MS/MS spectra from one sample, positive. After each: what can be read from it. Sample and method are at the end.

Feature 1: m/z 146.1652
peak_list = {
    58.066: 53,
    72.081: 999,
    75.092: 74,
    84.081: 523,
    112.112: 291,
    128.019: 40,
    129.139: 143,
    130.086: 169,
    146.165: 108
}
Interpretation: Neutral formula C7H19N3 ([M+H]+); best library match spermidine, SMILES NCCCCNCCCN. Belongs to Organonitrogen compounds. Retention time: 0.2 min.
Peak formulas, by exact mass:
- 58.066: C3H8N+ loss of C4H12N2
- 72.081: C4H10N+ loss of C3H10N2
- 75.092: C3H11N2+ loss of C4H9N
- 129.139: C7H17N2+ loss of NH3
- 146.165: C7H20N3+ precursor

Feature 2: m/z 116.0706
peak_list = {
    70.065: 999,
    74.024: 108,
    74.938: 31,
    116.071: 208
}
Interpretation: Ion formula C5H10NO2+; adduct and structure open. Class: Carboxylic acids and derivatives. Possibly formed in the source. (p = 1.00). Retention time: 0.2 min.
Peak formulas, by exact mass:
- 70.065: C4H8N+ loss of CH2O2
- 74.024: C2H4NO2+ loss of C3H6
- 116.071: C5H10NO2+ precursor

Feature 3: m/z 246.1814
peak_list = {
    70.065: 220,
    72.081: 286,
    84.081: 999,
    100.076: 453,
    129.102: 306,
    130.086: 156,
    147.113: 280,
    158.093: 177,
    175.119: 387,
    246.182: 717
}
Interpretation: Ion formula C11H24N3O3+; adduct and structure open. Class: Carboxylic acids and derivatives. (p = 0.99). Retention time: 0.3 min.
Peak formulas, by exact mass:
- 70.065: C4H8N+
- 72.081: C4H10N+
- 84.081: C5H10N+
- 100.076: C5H10NO+
- 129.102: C6H13N2O+
- 130.086: C6H12NO2+
- 147.113: C6H15N2O2+ loss of C5H9NO
- 158.093: C6H12N3O2+ loss of C5H12O
- 246.182: C11H24N3O3+ precursor

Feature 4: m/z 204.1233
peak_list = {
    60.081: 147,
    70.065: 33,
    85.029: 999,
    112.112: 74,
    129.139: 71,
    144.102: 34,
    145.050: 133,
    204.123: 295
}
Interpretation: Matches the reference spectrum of Acetylcarnitine. Formula C9H18NO4, ion [M]+, structure CC(=O)OC(CC(=O)O)C[N+](C)(C)C. (Fatty Acyls). Retention time: 0.3 min.
Peak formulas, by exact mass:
- 60.081: C3H10N+ protonated trimethylamine
- 85.029: C4H5O2+ acylcarnitine marker
- 144.102: C7H14NO2+ loss of C2H4O2
- 145.050: C6H9O4+ loss of C3H9N
- 204.123: C9H18NO4+ precursor

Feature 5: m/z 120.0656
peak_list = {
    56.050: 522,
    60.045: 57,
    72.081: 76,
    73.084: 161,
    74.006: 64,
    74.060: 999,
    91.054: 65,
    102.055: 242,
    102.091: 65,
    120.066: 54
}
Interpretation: C4H10NO3+; most likely C4H9NO3 as [M+H]+. No structure assigned. Class: Carboxylic acids and derivatives. (p = 0.97). Retention time: 0.3 min.
Candidates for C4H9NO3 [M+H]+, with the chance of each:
- threonine, CC(O)C(N)C(=O)O 0.16
- something else 0.84
Peak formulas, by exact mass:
- 56.050: C3H6N+ loss of CH2O2 + H2O
- 60.045: C2H6NO+ loss of C2H4O2
- 74.060: C3H8NO+ loss of CH2O2
- 102.055: C4H8NO2+ loss of H2O
- 120.066: C4H10NO3+ precursor

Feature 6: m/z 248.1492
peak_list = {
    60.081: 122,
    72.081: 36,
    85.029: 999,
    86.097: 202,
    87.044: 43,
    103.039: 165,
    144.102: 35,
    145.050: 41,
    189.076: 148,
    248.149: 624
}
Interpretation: CAR 4:0;O, C11H21NO5, [M+H]+; acylcarnitine by its class-specific fragments. Retention time: 0.4 min.
Peak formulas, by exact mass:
- 60.081: C3H10N+
- 85.029: C4H5O2+
- 86.097: C5H12N+
- 87.044: C4H7O2+
- 103.039: C4H7O3+
- 145.050: C6H9O4+
- 189.076: C8H13O5+ loss of C3H9N
- 248.149: C11H22NO5+ precursor

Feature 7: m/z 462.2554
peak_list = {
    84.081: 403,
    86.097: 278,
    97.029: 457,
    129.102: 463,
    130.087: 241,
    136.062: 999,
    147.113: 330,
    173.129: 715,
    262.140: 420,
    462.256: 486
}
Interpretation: C19H36N5O8+; most likely C19H35N5O8 as [M+H]+. No structure assigned. Class: Polypeptides. (p = 0.97). Retention time: 0.4 min.
Candidates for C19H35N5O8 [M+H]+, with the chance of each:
- CC(C)CC(NC(=O)C(N)CO)C(=O)NC(CC(=O)O)C(=O)NC(CCCCN)C(=O)O (in silico) 0.08
- CCC(C)C(NC(=O)C(N)CO)C(=O)NC(CC(=O)O)C(=O)NC(CCCCN)C(=O)O (in silico) 0.05
- something else 0.87
Peak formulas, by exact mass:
- 84.081: C5H10N+
- 86.097: C5H12N+
- 97.029: C5H5O2+
- 129.102: C6H13N2O+
- 130.087: C6H12NO2+
- 136.062: C5H6N5+
- 147.113: C6H15N2O2+
- 173.129: C8H17N2O2+
- 262.140: C10H20N3O5+
- 462.256: C19H36N5O8+ precursor

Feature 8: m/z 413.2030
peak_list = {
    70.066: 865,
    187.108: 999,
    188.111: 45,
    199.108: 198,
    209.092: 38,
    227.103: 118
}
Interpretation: C18H29N4O7+; most likely C18H28N4O7 as [M+H]+. No structure assigned. Class: Polypeptides. (p = 0.99). Retention time: 0.4 min.
Candidates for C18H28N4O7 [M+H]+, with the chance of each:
- CC(NC(=O)C1CCCN1C(=O)C(CCC(=O)O)NC(=O)C1CCCN1)C(=O)O (in silico) 0.20
- something else 0.80
Peak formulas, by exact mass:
- 70.066: C4H8N+
- 187.108: C8H15N2O3+
- 199.108: C9H15N2O3+
- 227.103: C10H15N2O4+

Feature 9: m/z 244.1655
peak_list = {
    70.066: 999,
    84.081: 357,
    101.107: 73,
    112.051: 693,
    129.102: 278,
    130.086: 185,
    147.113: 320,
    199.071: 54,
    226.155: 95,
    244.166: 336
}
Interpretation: Ion formula C11H22N3O3+; adduct and structure open. Class: Carboxylic acids and derivatives. (p = 1.00). Retention time: 0.4 min.
Peak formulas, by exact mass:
- 70.066: C4H8N+
- 84.081: C5H10N+
- 101.107: C5H13N2+
- 112.051: C4H6N3O+
- 129.102: C6H13N2O+
- 130.086: C6H12NO2+
- 147.113: C6H15N2O2+ loss of C5H7NO
- 226.155: C11H20N3O2+ loss of H2O
- 244.166: C11H22N3O3+ precursor

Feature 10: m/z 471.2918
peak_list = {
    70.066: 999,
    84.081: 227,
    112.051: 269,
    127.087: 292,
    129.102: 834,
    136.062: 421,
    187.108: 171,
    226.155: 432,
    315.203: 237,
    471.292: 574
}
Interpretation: C21H39N6O6+; most likely C21H38N6O6 as [M+H]+. No structure assigned. Class: Polypeptides. (p = 0.95). Retention time: 0.4 min.
Candidates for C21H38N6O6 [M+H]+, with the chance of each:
- CC(NC(=O)C(CCCCN)NC(=O)C1CCCN1C(=O)CNC(=O)C(N)C(C)C)C(=O)O (in silico) 0.15
- something else 0.85
Peak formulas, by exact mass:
- 70.066: C4H8N+
- 84.081: C5H10N+
- 112.051: C4H6N3O+
- 127.087: C6H11N2O+
- 129.102: C6H13N2O+
- 136.062: C5H6N5+
- 187.108: C8H15N2O3+
- 226.155: C11H20N3O2+
- 315.203: C14H27N4O4+
- 471.292: C21H39N6O6+ precursor

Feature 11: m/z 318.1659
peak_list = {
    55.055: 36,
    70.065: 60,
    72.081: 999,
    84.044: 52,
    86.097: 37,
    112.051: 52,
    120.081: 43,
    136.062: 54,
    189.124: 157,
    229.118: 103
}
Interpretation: C13H24N3O6+; most likely C13H23N3O6 as [M+H]+. No structure assigned. (p = 0.98). Retention time: 0.4 min.
Peak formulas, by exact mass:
- 70.065: C4H8N+
- 72.081: C4H10N+
- 84.044: C4H6NO+
- 112.051: C4H6N3O+
- 120.081: C8H10N+
- 189.124: C8H17N2O3+
- 229.118: C10H17N2O4+ loss of C3H7NO2

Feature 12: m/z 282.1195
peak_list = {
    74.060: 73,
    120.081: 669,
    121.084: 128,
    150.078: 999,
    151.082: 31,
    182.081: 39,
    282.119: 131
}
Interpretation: Ion formula C11H16N5O4+; adduct and structure open. Class: Purine nucleosides. (p = 1.00). Retention time: 0.4 min.
Peak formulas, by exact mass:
- 74.060: C3H8NO+
- 120.081: C8H10N+
- 150.078: C6H8N5+
- 282.119: C11H16N5O4+ precursor

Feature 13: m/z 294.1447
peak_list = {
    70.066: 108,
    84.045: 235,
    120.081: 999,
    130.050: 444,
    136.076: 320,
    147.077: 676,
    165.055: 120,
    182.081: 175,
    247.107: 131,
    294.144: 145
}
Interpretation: Formula C14H19N3O4, ion [M+H]+. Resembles Phe-Gln (NC(=O)CCC(NC(=O)C(N)Cc1ccccc1)C(=O)O) but not peak for peak; possibly an isomer. Compound class: Carboxylic acids and derivatives. Retention time: 0.5 min.
Peak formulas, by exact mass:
- 84.045: C4H6NO+
- 120.081: C8H10N+
- 130.050: C5H8NO3+
- 136.076: C8H10NO+
- 147.077: C5H11N2O3+
- 294.144: C14H20N3O4+ precursor

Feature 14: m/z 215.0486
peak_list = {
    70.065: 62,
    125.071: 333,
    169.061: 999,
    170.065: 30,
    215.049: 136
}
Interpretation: Tentative composition C8H11N2O3S+. (p = 0.80). Retention time: 0.5 min.
Peak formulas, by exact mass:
- 70.065: C4H8N+
- 125.071: C6H9N2O+ loss of C2H2O2S
- 169.061: C7H9N2O3+ loss of CH2S
- 215.049: C8H11N2O3S+ precursor

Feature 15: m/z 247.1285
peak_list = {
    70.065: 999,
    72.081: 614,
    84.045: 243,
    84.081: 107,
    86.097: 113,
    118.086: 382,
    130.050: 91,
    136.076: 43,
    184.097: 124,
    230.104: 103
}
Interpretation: C10H19N2O5+; most likely C10H18N2O5 as [M+H]+. No structure assigned. Class: Carboxylic acids and derivatives. (p = 0.97). Retention time: 0.5 min.
Candidates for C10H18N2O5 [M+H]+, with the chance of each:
- gamma-glutamylvaline, CC(C)C(NC(=O)CCC(N)C(=O)O)C(=O)O 0.47
- H-glu-val-oh, CC(C)C(NC(=O)C(N)CCC(=O)O)C(=O)O 0.06
- 2-amino-5-[[(1S)-1-carboxybutyl]amino]-5-oxopentanoic acid, CCCC(NC(=O)CCC(N)C(=O)O)C(=O)O 0.05
- something else 0.42
Peak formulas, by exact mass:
- 70.065: C4H8N+
- 72.081: C4H10N+
- 84.045: C4H6NO+
- 84.081: C5H10N+
- 86.097: C5H12N+
- 118.086: C5H12NO2+
- 130.050: C5H8NO3+
- 136.076: C8H10NO+
- 184.097: C9H14NO3+ loss of CH5NO2

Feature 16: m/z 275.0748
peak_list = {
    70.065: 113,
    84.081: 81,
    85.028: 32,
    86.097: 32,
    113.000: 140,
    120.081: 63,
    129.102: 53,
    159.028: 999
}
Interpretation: C10H12N4NaO4+; most likely C10H12N4O4 as [M+Na]+. No structure assigned. (p = 0.94). Retention time: 0.5 min.
Candidates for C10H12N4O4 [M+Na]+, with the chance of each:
- Deoxyinosine, O=c1[nH]cnc2c1ncn2C1CC(O)C(CO)O1 0.26
- something else 0.74
Peak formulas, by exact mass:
- 70.065: C4H8N+
- 84.081: C5H10N+
- 120.081: C8H10N+
- 159.028: C5H4N4NaO+

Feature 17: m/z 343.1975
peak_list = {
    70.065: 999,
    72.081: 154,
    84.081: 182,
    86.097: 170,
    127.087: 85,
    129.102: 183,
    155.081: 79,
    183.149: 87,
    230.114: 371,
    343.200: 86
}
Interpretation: C15H27N4O5+; most likely C15H26N4O5 as [M+H]+. No structure assigned. (p = 0.96). Retention time: 0.5 min.
Peak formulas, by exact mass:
- 70.065: C4H8N+
- 72.081: C4H10N+
- 84.081: C5H10N+
- 86.097: C5H12N+
- 127.087: C6H11N2O+
- 129.102: C6H13N2O+
- 155.081: C7H11N2O2+
- 183.149: C10H19N2O+
- 230.114: C9H16N3O4+
- 343.200: C15H27N4O5+ precursor

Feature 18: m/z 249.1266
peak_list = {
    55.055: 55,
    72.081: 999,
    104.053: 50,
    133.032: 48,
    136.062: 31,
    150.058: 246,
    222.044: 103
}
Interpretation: Level 2: C10H20N2O3S | [M+H]+ | CSCCC(NC(=O)C(N)C(C)C)C(=O)O. (Organic acids and derivatives / Carboxylic acids and derivatives). Retention time: 0.5 min.
Peak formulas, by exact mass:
- 55.055: C4H7+
- 72.081: C4H10N+ valine immonium
- 104.053: C4H10NS+
- 133.032: C5H9O2S+
- 150.058: C5H12NO2S+ loss of C5H9NO

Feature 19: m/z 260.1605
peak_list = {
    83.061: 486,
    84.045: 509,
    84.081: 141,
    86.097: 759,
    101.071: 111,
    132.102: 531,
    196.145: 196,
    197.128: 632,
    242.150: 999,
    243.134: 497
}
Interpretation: C11H22N3O4+; most likely C11H21N3O4 as [M+H]+. No structure assigned. Class: Carboxylic acids and derivatives. (p = 0.98). Retention time: 0.6 min.
Candidates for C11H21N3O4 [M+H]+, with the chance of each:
- Gln-Ile, CCC(C)C(NC(=O)C(N)CCC(N)=O)C(=O)O 0.10
- Gln-Leu, CC(C)CC(NC(=O)C(N)CCC(N)=O)C(=O)O 0.06
- something else 0.84
Peak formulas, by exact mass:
- 83.061: C4H7N2+
- 84.045: C4H6NO+
- 84.081: C5H10N+
- 86.097: C5H12N+
- 101.071: C4H9N2O+
- 132.102: C6H14NO2+
- 196.145: C10H18N3O+ loss of CH2O2 + H2O
- 197.128: C10H17N2O2+ loss of CH5NO2
- 242.150: C11H20N3O3+ loss of H2O
- 243.134: C11H19N2O4+ loss of NH3

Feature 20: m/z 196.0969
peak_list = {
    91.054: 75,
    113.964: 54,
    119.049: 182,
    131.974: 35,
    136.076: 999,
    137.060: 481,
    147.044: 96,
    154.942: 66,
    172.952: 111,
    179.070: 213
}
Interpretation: [M+H]+ of Tyrosine methyl ester (C10H13NO3); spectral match. COC(=O)C(N)Cc1ccc(O)cc1. Compound class: Organic acids and derivatives / Carboxylic acids and derivatives. Retention time: 0.6 min.
Peak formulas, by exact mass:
- 91.054: C7H7+ benzyl/tropylium
- 119.049: C8H7O+ loss of C2H7NO2
- 136.076: C8H10NO+ tyrosine immonium
- 137.060: C8H9O2+ loss of C2H5NO
- 147.044: C9H7O2+ loss of CH7NO
- 179.070: C10H11O3+ loss of NH3

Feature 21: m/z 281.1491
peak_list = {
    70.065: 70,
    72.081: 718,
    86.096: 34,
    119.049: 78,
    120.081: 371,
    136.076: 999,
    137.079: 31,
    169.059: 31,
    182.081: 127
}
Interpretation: C14H21N2O4+; most likely C14H20N2O4 as [M+H]+. No structure assigned. Class: Carboxylic acids and derivatives. (p = 0.99). Retention time: 0.6 min.
Candidates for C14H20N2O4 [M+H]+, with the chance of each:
- Val-Tyr, CC(C)C(N)C(=O)NC(Cc1ccc(O)cc1)C(=O)O 0.17
- Tyrosyl-Valine, CC(C)C(NC(=O)C(N)Cc1ccc(O)cc1)C(=O)O 0.04
- something else 0.79
Peak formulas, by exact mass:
- 70.065: C4H8N+
- 72.081: C4H10N+
- 119.049: C8H7O+
- 120.081: C8H10N+
- 136.076: C8H10NO+
- 182.081: C9H12NO3+ loss of C5H9NO

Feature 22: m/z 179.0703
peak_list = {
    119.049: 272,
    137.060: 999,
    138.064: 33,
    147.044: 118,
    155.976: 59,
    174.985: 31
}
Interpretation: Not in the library, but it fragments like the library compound (O=C1CCc2ccc(O)cc2O1) offset by +14.0157 = +CH2. That gives C10H10O3 ([M+H]+). Likely change: one more CH2 (methylated form or homolog). Treat the relationship as a lead only. May be an in-source fragment of scan 20. Retention time: 0.6 min.
Peak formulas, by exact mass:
- 119.049: C8H7O+ loss of C2H4O2
- 137.060: C8H9O2+ loss of C2H2O
- 147.044: C9H7O2+ loss of CH4O

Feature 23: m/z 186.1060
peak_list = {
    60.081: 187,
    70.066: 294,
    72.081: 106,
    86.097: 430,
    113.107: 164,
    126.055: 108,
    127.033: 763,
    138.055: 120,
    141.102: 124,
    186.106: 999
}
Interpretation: Ion formula C8H16N3S+; adduct and structure open. (p = 0.99). Retention time: 0.6 min.
Candidates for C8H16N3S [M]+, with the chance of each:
- C[N+](C)(C)CCc1csc(N)n1 (in silico) 0.07
- C[N+](C)(C)CCSc1ncc[nH]1 (in silico) 0.06
- something else 0.87
Peak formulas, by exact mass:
- 60.081: C3H10N+
- 70.066: C4H8N+
- 72.081: C4H10N+
- 86.097: C5H12N+
- 113.107: C6H13N2+ loss of C2H3NS
- 127.033: C5H7N2S+ loss of C3H9N
- 186.106: C8H16N3S+ precursor

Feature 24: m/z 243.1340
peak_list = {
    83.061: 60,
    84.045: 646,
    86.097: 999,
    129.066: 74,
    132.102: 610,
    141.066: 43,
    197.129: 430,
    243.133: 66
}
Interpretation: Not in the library, but it fragments like Pyroglutamylvaline (CC(C)C(NC(=O)C1CCC(=O)N1)C(=O)O) offset by +14.0157 = +CH2. Ion C11H19N2O4+, neutral C11H18N2O4. Likely change: one more CH2 (methylated form or homolog). The link is tentative. May be an in-source fragment of scan 19. Retention time: 0.6 min.
Peak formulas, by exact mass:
- 84.045: C4H6NO+
- 86.097: C5H12N+
- 129.066: C5H9N2O2+
- 132.102: C6H14NO2+
- 197.129: C10H17N2O2+ loss of CH2O2
- 243.133: C11H19N2O4+ precursor

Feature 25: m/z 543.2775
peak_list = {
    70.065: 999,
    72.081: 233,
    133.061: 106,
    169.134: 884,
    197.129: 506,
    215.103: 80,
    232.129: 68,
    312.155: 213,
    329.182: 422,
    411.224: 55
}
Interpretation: C23H39N6O9+; most likely C23H38N6O9 as [M+H]+. No structure assigned. Class: Polypeptides. (p = 1.00). Retention time: 0.6 min.
Candidates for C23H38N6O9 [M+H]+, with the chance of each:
- CC(C)C(N)C(=O)NC(CC(=O)O)C(=O)N1CCCC1C(=O)NC(C(=O)NC(CC(N)=O)C(=O)O)C(C)C (in silico) 0.20
- something else 0.80
Peak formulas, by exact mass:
- 70.065: C4H8N+
- 72.081: C4H10N+
- 133.061: C4H9N2O3+
- 169.134: C9H17N2O+
- 197.129: C10H17N2O2+
- 232.129: C9H18N3O4+
- 312.155: C14H22N3O5+
- 411.224: C19H31N4O6+

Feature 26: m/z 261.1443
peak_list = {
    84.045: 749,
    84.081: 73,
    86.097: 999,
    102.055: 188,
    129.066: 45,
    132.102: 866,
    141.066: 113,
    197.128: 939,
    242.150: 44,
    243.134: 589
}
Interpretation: C11H21N2O5+; most likely C11H20N2O5 as [M+H]+. No structure assigned. Class: Carboxylic acids and derivatives. (p = 0.98). Retention time: 0.6 min.
Candidates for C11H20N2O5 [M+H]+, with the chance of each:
- Glu-Leu, CC(C)CC(NC(=O)C(N)CCC(=O)O)C(=O)O 0.50
- glutamylisoleucine, CCC(C)C(NC(=O)C(N)CCC(=O)O)C(=O)O 0.04
- something else 0.46
Peak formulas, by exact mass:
- 84.045: C4H6NO+
- 84.081: C5H10N+
- 86.097: C5H12N+
- 102.055: C4H8NO2+
- 129.066: C5H9N2O2+
- 132.102: C6H14NO2+
- 141.066: C6H9N2O2+
- 197.128: C10H17N2O2+ loss of CH2O2 + H2O
- 243.134: C11H19N2O4+ loss of H2O

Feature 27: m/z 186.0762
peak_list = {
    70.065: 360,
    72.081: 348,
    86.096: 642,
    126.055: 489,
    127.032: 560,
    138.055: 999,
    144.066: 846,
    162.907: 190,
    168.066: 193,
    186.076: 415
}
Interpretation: Ion formula C8H12NO4+; adduct and structure open. (p = 1.00). Retention time: 0.7 min.
Candidates, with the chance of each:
- N-acetylglucosamine, CC(=O)NC1C(O)OC(CO)C(O)C1O as [M+H-2H2O]+ 0.25
- CC(=O)NC1C2OCC(O2)C(O)C1O as [M+H-H2O]+ 0.12
- N-Acetyl-D-Mannosamine, CC(=O)NC(C=O)C(O)C(O)C(O)CO as [M+H-2H2O]+ 0.10
- something else 0.53
Peak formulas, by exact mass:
- 70.065: C4H8N+
- 72.081: C4H10N+
- 86.096: C5H12N+ loss of C3O4
- 126.055: C6H8NO2+ loss of C2H4O2
- 138.055: C7H8NO2+ loss of CH4O2
- 144.066: C6H10NO3+ loss of C2H2O
- 168.066: C8H10NO3+ loss of H2O
- 186.076: C8H12NO4+ precursor

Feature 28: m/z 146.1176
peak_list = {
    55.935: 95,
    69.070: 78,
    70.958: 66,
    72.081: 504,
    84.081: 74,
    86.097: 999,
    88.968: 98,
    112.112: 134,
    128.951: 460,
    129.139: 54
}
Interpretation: Ion formula C7H16NO2+; adduct and structure open. (p = 1.00). Retention time: 0.7 min.
Peak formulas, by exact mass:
- 69.070: C5H9+ loss of C2H7NO2
- 72.081: C4H10N+ loss of C3H6O2
- 84.081: C5H10N+ loss of C2H6O2
- 86.097: C5H12N+ loss of C2H4O2

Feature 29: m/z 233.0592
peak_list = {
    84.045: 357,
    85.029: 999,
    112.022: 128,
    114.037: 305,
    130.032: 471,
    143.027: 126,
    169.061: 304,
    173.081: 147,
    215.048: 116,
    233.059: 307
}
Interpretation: Ion formula C8H13N2O4S+; adduct and structure open. Class: Carboxylic acids and derivatives. (p = 0.99). Retention time: 0.7 min.
Peak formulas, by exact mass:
- 84.045: C4H6NO+
- 85.029: C4H5O2+
- 112.022: C5H6NS+
- 114.037: C5H8NS+
- 130.032: C5H8NOS+
- 143.027: C5H7N2OS+ loss of C3H6O3
- 169.061: C7H9N2O3+ loss of CH4OS
- 173.081: C8H13O4+ loss of N2S
- 215.048: C8H11N2O3S+ loss of H2O
- 233.059: C8H13N2O4S+ precursor

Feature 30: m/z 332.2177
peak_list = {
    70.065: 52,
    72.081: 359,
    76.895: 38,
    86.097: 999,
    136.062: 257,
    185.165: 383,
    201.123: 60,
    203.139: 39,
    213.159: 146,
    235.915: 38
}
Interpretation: C15H30N3O5+; most likely C15H29N3O5 as [M+H]+. No structure assigned. (p = 0.97). Retention time: 0.8 min.
Peak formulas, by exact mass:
- 70.065: C4H8N+
- 72.081: C4H10N+
- 86.097: C5H12N+
- 185.165: C10H21N2O+
- 201.123: C9H17N2O3+
- 213.159: C11H21N2O2+

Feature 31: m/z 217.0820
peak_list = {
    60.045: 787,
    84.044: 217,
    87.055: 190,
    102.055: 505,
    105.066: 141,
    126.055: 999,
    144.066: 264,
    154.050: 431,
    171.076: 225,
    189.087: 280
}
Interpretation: Ion formula C8H13N2O5+; adduct and structure open. (p = 0.94). Retention time: 0.8 min.
Peak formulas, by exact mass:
- 60.045: C2H6NO+
- 84.044: C4H6NO+
- 87.055: C3H7N2O+
- 102.055: C4H8NO2+
- 105.066: C3H9N2O2+
- 126.055: C6H8NO2+ loss of C2H5NO3
- 144.066: C6H10NO3+ loss of C2H3NO2
- 154.050: C7H8NO3+ loss of CH5NO2
- 171.076: C7H11N2O3+ loss of CH2O2
- 189.087: C7H13N2O4+ loss of CO

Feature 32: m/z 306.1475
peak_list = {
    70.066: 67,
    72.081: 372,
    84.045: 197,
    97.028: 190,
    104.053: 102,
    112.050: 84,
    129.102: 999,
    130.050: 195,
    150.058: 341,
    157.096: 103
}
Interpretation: C12H24N3O4S+; most likely C12H23N3O4S as [M+H]+. No structure assigned. Class: Carboxylic acids and derivatives. (p = 0.95). Retention time: 0.8 min.
Candidates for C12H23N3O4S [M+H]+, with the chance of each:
- Val-Gly-Met, CSCCC(NC(=O)CNC(=O)C(N)C(C)C)C(=O)O 0.23
- Gly-Val-Met, CSCCC(NC(=O)C(NC(=O)CN)C(C)C)C(=O)O 0.10
- something else 0.67
Peak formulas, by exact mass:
- 70.066: C4H8N+
- 72.081: C4H10N+
- 84.045: C4H6NO+
- 97.028: C5H5O2+
- 104.053: C4H10NS+
- 112.050: C4H6N3O+
- 129.102: C6H13N2O+
- 130.050: C5H8NO3+
- 150.058: C5H12NO2S+
- 157.096: C7H13N2O2+

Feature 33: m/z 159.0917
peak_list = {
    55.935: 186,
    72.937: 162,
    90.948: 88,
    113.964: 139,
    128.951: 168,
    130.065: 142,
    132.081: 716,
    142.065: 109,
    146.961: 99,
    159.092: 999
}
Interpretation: Ion formula C10H11N2+; adduct and structure open. (p = 0.96). Retention time: 0.9 min.
Peak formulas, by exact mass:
- 130.065: C9H8N+ loss of CH3N
- 132.081: C9H10N+ loss of HCN
- 142.065: C10H8N+ loss of NH3
- 159.092: C10H11N2+ precursor

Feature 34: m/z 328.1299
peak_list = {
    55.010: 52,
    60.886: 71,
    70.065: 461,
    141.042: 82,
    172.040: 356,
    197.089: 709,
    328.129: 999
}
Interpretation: C12H23N3NaO4S+; most likely C12H23N3O4S as [M+Na]+. No structure assigned. Class: Carboxylic acids and derivatives. (p = 0.96). Retention time: 0.9 min.
Candidates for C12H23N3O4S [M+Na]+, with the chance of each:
- Gly-Val-Met, CSCCC(NC(=O)C(NC(=O)CN)C(C)C)C(=O)O 0.14
- Val-Gly-Met, CSCCC(NC(=O)CNC(=O)C(N)C(C)C)C(=O)O 0.03
- something else 0.83
Peak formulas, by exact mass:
- 70.065: C4H8N+
- 197.089: C7H14N2NaO3+
- 328.129: C12H23N3NaO4S+ precursor

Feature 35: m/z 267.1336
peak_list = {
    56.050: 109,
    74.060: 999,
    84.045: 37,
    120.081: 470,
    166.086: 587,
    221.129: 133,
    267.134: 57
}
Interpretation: Neutral formula C13H18N2O4 ([M+H]+); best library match H-Thr-Phe-OH, SMILES CC(O)C(N)C(=O)NC(Cc1ccccc1)C(=O)O. (Organic acids and derivatives > Carboxylic acids and derivatives). Retention time: 0.9 min.
Peak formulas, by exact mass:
- 56.050: C3H6N+
- 74.060: C3H8NO+
- 84.045: C4H6NO+
- 120.081: C8H10N+ phenylalanine immonium
- 166.086: C9H12NO2+
- 221.129: C12H17N2O2+ loss of CH2O2
- 267.134: C13H19N2O4+ precursor

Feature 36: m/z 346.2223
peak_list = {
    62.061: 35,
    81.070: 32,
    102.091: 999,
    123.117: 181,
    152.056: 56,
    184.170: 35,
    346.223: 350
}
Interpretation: Ion formula C17H32NO6+; adduct and structure open. (p = 0.99). Retention time: 0.9 min.
Peak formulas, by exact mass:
- 102.091: C5H12NO+
- 123.117: C9H15+
- 152.056: C4H10NO5+
- 346.223: C17H32NO6+ precursor

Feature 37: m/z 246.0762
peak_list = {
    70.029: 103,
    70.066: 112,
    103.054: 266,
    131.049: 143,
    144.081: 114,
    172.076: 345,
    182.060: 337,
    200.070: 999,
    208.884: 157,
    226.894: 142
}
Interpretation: Ion formula C13H12NO4+; adduct and structure open. (p = 0.99). Retention time: 1.0 min.
Peak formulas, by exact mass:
- 70.029: C3H4NO+
- 103.054: C8H7+
- 131.049: C9H7O+
- 144.081: C10H10N+
- 172.076: C11H10NO+ loss of C2H2O3
- 182.060: C12H8NO+ loss of CH2O2 + H2O
- 200.070: C12H10NO2+ loss of CH2O2

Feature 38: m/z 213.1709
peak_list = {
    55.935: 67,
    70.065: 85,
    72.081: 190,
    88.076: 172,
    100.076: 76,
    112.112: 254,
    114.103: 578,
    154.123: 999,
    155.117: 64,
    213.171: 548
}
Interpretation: Ion formula C10H21N4O+; adduct and structure open. (p = 0.99). Retention time: 1.0 min.
Peak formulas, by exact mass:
- 70.065: C4H8N+
- 72.081: C4H10N+
- 88.076: C4H10NO+
- 100.076: C5H10NO+
- 112.112: C7H14N+
- 114.103: C5H12N3+ loss of C5H9NO
- 154.123: C9H16NO+ loss of CH5N3
- 155.117: C8H15N2O+ loss of C2H6N2
- 213.171: C10H21N4O+ precursor

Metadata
Sample origin: Mus musculus
Instrument: Q Exactive
Preparation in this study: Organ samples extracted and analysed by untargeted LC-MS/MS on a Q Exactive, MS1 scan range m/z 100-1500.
Material: spleen
Sex: female
Project: ABX 3D Mouse Plates 22-28
